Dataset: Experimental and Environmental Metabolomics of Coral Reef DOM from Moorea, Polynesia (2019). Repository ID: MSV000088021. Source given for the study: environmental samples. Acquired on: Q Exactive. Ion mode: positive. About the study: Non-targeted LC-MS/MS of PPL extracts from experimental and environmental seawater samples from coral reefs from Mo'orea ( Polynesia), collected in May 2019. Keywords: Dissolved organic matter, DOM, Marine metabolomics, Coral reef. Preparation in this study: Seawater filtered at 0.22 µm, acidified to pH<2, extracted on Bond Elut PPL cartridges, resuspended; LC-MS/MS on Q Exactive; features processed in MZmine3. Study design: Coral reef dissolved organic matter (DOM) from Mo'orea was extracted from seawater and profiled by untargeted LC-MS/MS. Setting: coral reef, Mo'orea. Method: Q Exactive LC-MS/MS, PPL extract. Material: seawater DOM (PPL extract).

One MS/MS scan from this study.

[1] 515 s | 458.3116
strong (>30%): 89.0598 133.0860 173.0963 [C12H13O+] 189.1275 [C13H17O+] 383.2433 [C21H35O6+ (loss of C3H9NO)]
medium (5-30%): 87.0442 [C4H7O2+] 109.1013 [C8H13+] 121.0649 [C8H9O+] 127.1120 [C8H15O+] 133.0649 [C9H9O+] 145.0649 [C10H9O+] 145.1015 [C11H13+] 147.0805 [C10H11O+] 159.0807 [C11H11O+] 161.0962 [C11H13O+] 165.0913 [C10H13O2+] 175.1118 [C12H15O+] 177.0912 [C11H13O2+] 177.1123 187.1120 [C13H15O+] 199.1118 [C14H15O+] 217.1227 [C14H17O2+] 229.1588 [C16H21O+] 233.1539 [C15H21O2+] 273.1857 277.1803 367.2120 423.2751 [C24H39O6+ (loss of H2O + NH3)]

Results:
1 (458.3116): Tentative composition C24H44NO7+. This ion alone may not settle the call. (p = 0.67)
